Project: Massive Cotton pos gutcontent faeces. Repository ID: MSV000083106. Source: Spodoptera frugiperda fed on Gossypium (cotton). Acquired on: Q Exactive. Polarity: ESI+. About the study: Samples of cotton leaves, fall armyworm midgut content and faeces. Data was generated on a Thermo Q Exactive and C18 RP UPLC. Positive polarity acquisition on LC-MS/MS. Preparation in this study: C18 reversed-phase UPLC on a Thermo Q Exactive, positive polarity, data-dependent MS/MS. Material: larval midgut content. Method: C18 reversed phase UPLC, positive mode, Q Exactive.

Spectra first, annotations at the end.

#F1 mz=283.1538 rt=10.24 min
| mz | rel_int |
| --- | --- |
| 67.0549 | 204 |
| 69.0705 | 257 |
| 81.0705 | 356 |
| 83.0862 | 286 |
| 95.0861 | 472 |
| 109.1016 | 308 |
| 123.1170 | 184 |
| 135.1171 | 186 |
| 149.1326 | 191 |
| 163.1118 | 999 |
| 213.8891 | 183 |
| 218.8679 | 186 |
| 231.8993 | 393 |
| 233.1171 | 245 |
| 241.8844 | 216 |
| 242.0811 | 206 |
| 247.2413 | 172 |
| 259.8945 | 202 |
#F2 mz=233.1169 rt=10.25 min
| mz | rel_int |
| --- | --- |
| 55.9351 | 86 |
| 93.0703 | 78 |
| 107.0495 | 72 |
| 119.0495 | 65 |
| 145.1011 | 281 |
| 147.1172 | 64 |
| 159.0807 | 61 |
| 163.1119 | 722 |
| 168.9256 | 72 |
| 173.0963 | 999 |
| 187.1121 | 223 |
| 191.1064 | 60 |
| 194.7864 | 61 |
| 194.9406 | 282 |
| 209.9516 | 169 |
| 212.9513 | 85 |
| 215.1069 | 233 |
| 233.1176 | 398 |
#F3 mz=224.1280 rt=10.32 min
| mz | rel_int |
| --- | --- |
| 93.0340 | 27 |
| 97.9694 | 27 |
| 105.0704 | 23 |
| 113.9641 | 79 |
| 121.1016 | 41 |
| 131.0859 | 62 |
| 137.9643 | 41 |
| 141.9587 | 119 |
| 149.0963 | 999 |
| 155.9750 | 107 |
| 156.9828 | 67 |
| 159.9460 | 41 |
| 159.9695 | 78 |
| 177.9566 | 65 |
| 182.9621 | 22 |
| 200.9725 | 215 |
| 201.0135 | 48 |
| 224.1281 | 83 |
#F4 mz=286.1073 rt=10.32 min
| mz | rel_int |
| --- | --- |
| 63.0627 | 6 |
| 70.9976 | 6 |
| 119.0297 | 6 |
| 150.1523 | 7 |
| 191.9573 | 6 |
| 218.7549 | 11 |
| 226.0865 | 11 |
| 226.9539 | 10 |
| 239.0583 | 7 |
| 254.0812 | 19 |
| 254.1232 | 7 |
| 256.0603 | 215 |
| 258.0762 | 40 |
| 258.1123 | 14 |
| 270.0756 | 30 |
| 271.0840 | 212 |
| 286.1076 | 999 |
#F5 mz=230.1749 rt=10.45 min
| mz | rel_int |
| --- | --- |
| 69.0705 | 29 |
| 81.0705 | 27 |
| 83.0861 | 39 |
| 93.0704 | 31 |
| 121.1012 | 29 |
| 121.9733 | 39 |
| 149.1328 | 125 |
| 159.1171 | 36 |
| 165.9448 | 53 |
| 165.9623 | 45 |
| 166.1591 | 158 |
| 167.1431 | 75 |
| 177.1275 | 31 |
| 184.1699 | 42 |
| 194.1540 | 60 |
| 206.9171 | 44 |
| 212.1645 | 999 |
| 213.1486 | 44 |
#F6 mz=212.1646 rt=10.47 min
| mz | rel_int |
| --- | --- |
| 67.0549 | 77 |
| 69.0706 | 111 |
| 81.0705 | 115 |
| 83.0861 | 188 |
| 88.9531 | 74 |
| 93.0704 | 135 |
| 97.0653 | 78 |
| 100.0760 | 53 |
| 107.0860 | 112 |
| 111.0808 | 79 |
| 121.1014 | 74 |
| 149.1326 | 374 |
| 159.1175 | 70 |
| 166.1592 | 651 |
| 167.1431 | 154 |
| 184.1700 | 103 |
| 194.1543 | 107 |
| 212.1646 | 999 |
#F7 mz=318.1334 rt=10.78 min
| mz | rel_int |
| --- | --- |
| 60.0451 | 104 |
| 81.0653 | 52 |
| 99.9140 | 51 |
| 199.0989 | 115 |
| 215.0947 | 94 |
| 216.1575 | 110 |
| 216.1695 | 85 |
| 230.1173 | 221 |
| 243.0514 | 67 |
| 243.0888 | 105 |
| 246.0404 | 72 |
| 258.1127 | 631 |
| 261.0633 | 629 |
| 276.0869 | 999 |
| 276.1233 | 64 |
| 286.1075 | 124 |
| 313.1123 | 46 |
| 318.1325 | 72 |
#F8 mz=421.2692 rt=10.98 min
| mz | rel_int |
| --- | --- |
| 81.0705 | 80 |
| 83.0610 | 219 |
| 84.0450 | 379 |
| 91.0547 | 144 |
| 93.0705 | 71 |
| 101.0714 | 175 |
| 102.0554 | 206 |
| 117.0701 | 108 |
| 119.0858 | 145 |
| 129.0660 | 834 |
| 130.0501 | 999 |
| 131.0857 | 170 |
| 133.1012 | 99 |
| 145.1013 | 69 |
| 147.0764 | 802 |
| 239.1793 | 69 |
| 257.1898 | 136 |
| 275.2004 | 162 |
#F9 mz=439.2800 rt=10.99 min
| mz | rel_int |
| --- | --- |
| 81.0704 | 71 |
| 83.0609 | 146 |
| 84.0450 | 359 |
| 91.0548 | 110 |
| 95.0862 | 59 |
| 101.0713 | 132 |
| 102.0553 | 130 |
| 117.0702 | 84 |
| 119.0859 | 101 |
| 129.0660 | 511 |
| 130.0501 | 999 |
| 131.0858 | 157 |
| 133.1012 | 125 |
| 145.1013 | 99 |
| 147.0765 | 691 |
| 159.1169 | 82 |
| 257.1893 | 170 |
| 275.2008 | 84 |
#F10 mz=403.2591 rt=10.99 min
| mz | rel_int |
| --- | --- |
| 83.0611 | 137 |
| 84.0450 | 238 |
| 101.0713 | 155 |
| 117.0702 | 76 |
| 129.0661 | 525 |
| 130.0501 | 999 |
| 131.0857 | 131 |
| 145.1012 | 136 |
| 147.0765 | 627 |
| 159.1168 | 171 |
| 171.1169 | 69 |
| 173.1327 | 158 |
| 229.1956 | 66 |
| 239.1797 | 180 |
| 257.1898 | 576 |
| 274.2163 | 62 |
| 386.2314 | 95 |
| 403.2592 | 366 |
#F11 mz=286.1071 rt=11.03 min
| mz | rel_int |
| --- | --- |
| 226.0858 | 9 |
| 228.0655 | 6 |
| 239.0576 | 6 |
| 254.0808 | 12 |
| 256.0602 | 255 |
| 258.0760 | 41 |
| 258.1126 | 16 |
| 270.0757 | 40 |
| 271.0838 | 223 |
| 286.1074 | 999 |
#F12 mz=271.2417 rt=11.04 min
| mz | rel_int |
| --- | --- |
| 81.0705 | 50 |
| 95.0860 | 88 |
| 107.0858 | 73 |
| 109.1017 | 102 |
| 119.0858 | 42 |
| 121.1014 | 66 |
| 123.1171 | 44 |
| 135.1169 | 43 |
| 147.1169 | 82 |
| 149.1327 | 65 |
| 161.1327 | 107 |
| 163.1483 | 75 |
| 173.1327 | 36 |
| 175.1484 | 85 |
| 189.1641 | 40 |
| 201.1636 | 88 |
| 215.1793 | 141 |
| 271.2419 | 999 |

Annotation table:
F1 (283.1538): Likely formula C15H22O5 ([M+H]+, ion C15H23O5+).
Peak formulas, by exact mass: m/z 233.1171 C14H17O3+ (loss of CH6O2); m/z 163.1118 C11H15O+; m/z 149.1326 C11H17+; m/z 135.1171 C10H15+; m/z 123.1170 C9H15+; m/z 109.1016 C8H13+; m/z 95.0861 C7H11+; m/z 83.0862 C6H11+; m/z 81.0705 C6H9+; m/z 69.0705 C5H9+; m/z 67.0549 C5H7+
F2 (233.1169): Ion formula C14H17O3+; adduct and structure open.
Peak formulas, by exact mass: m/z 233.1176 C14H17O3+ precursor; m/z 215.1069 C14H15O2+ (loss of H2O); m/z 191.1064 C12H15O2+ (loss of C2H2O); m/z 187.1121 C13H15O+ (loss of CH2O2); m/z 173.0963 C12H13O+ (loss of C2H4O2); m/z 163.1119 C11H15O+ (loss of C3H2O2); m/z 159.0807 C11H11O+ (loss of C3H6O2); m/z 147.1172 C11H15+ (loss of C3H2O3); m/z 145.1011 C11H13+ (loss of C3H4O3); m/z 119.0495 C8H7O+; m/z 107.0495 C7H7O+; m/z 93.0703 C7H9+
F3 (224.1280): Ion formula C12H18NO3+; adduct and structure open. Class: Carboxylic acids and derivatives. Estimated probability 0.93.
Peak formulas, by exact mass: m/z 224.1281 C12H18NO3+ precursor; m/z 149.0963 C10H13O+ (loss of C2H5NO2); m/z 131.0859 C10H11+ (loss of C2H7NO3); m/z 121.1016 C9H13+
F4 (286.1073): Likely formula C16H15NO4 ([M+H]+, ion C16H16NO4+). Estimated probability 0.75.
Peak formulas, by exact mass: m/z 286.1076 C16H16NO4+ precursor; m/z 271.0840 C15H13NO4+•; m/z 258.1123 C15H16NO3+ (loss of CO); m/z 258.0762 C14H12NO4+ (loss of C2H4); m/z 256.0603 C14H10NO4+ (loss of C2H6); m/z 254.0812 C15H12NO3+ (loss of CH4O); m/z 226.0865 C14H12NO2+ (loss of C2H4O2)
Ranked candidates for C16H15NO4 [M+H]+: COc1cc2oc(=O)c3c(c2c2nc(C)oc12)CCCC3: 0.10; not listed: 0.90
F5 (230.1749): Likely formula C12H23NO3 ([M+H]+, ion C12H24NO3+). Class: Fatty Acyls. Estimated probability 0.96.
Peak formulas, by exact mass: m/z 213.1486 C12H21O3+ (loss of NH3); m/z 212.1645 C12H22NO2+ (loss of H2O); m/z 194.1540 C12H20NO+ (loss of 2 H2O); m/z 184.1699 C11H22NO+ (loss of CH2O2); m/z 167.1431 C11H19O+ (loss of CH5NO2); m/z 166.1591 C11H20N+ (loss of CH2O2 + H2O); m/z 149.1328 C11H17+ (loss of CH7NO3)
Ranked candidates for C12H23NO3 [M+H]+: 12-amino-12-oxododecanoic acid, NC(=O)CCCCCCCCCCC(=O)O (in silico): 0.21; not listed: 0.79
F6 (212.1646): Ion formula C12H22NO2+; adduct and structure open. Estimated probability 1.00.
Peak formulas, by exact mass: m/z 212.1646 C12H22NO2+ precursor; m/z 194.1543 C12H20NO+ (loss of H2O); m/z 184.1700 C11H22NO+ (loss of CO); m/z 167.1431 C11H19O+ (loss of CH3NO); m/z 166.1592 C11H20N+ (loss of CH2O2); m/z 159.1175 C12H15+ (loss of 2 H2O + NH3); m/z 149.1326 C11H17+ (loss of CH5NO2); m/z 121.1014 C9H13+ (loss of C3H9NO2); m/z 111.0808 C7H11O+; m/z 107.0860 C8H11+; m/z 100.0760 C5H10NO+; m/z 97.0653 C6H9O+; m/z 93.0704 C7H9+; m/z 83.0861 C6H11+; m/z 81.0705 C6H9+; m/z 69.0706 C5H9+; m/z 67.0549 C5H7+
F7 (318.1334): Best ion formula, uncertain: C17H20NO5+. Estimated probability 0.89.
Peak formulas, by exact mass: m/z 318.1325 C17H20NO5+ precursor; m/z 286.1075 C16H16NO4+ (loss of CH4O); m/z 276.1233 C15H18NO4+ (loss of C2H2O); m/z 276.0869 C14H14NO5+ (loss of C3H6); m/z 261.0633 C13H11NO5+•; m/z 258.1127 C15H16NO3+ (loss of C2H4O2); m/z 246.0404 C12H8NO5+ (loss of C5H12); m/z 243.0888 C14H13NO3+•; m/z 230.1173 C14H16NO2+ (loss of C3H4O3); m/z 199.0989 C13H13NO+•; m/z 60.0451 C2H6NO+
F8 (421.2692): Level 3: related to FA 18:3 amide of glutamine, with +O -H2 (+13.9793 Da). (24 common, 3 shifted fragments) So [M+H]+ of C23H36N2O5. Reads as CH2 oxidized to a carbonyl. Treat the relationship as a lead only.
Peak formulas, by exact mass: m/z 275.2004 C18H27O2+; m/z 257.1898 C18H25O+; m/z 147.0764 C5H11N2O3+; m/z 145.1013 C11H13+; m/z 133.1012 C10H13+; m/z 131.0857 C10H11+; m/z 130.0501 C5H8NO3+; m/z 129.0660 C5H9N2O2+; m/z 119.0858 C9H11+; m/z 117.0701 C9H9+; m/z 102.0554 C4H8NO2+; m/z 101.0714 C4H9N2O+; m/z 93.0705 C7H9+; m/z 91.0547 C7H7+; m/z 84.0450 C4H6NO+; m/z 83.0610 C4H7N2+; m/z 81.0705 C6H9+
F9 (439.2800): Ion formula C23H39N2O6+; adduct and structure open. Class: Carboxylic acids and derivatives. Estimated probability 0.96.
Peak formulas, by exact mass: m/z 275.2008 C18H27O2+; m/z 159.1169 C12H15+; m/z 147.0765 C5H11N2O3+; m/z 145.1013 C11H13+; m/z 133.1012 C10H13+; m/z 131.0858 C10H11+; m/z 130.0501 C5H8NO3+; m/z 129.0660 C5H9N2O2+; m/z 119.0859 C9H11+; m/z 117.0702 C9H9+; m/z 102.0553 C4H8NO2+; m/z 101.0713 C4H9N2O+; m/z 95.0862 C7H11+; m/z 91.0548 C7H7+; m/z 84.0450 C4H6NO+; m/z 83.0609 C4H7N2+; m/z 81.0704 C6H9+
F10 (403.2591): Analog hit: 3-hydroxylauroyl glutamine | CCCCCCCCCC(O)CC(=O)NC(CCC(N)=O)C(=O)O | [M+H-H2O]+ | delta +76.0313 | +C6H4. 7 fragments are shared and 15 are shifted. That gives C23H35N2O4+. The formula is firmer than the structure.
Peak formulas, by exact mass: m/z 403.2592 C23H35N2O4+ precursor; m/z 274.2163 C18H28NO+; m/z 257.1898 C18H25O+; m/z 239.1797 C18H23+; m/z 173.1327 C13H17+; m/z 171.1169 C13H15+; m/z 159.1168 C12H15+; m/z 147.0765 C5H11N2O3+; m/z 145.1012 C11H13+; m/z 131.0857 C10H11+; m/z 130.0501 C5H8NO3+; m/z 129.0661 C5H9N2O2+; m/z 101.0713 C4H9N2O+; m/z 84.0450 C4H6NO+; m/z 83.0611 C4H7N2+
F11 (286.1071): Likely formula C16H15NO4 ([M+H]+, ion C16H16NO4+). Estimated probability 0.76.
Peak formulas, by exact mass: m/z 286.1074 C16H16NO4+ precursor; m/z 271.0838 C15H13NO4+•; m/z 258.1126 C15H16NO3+ (loss of CO); m/z 258.0760 C14H12NO4+ (loss of C2H4); m/z 256.0602 C14H10NO4+ (loss of C2H6)
Ranked candidates for C16H15NO4 [M+H]+: COc1cc2oc(=O)c3c(c2c2nc(C)oc12)CCCC3: 0.10; not listed: 0.90
F12 (271.2417): Ion formula C20H31+; adduct and structure open.
Peak formulas, by exact mass: m/z 271.2419 C20H31+ precursor; m/z 215.1793 C16H23+ (loss of C4H8); m/z 201.1636 C15H21+ (loss of C5H10); m/z 189.1641 C14H21+ (loss of C6H10); m/z 175.1484 C13H19+ (loss of C7H12); m/z 173.1327 C13H17+ (loss of C7H14); m/z 163.1483 C12H19+; m/z 161.1327 C12H17+; m/z 149.1327 C11H17+; m/z 147.1169 C11H15+; m/z 135.1169 C10H15+; m/z 123.1171 C9H15+; m/z 121.1014 C9H13+; m/z 119.0858 C9H11+; m/z 109.1017 C8H13+; m/z 107.0858 C8H11+; m/z 95.0860 C7H11+; m/z 81.0705 C6H9+
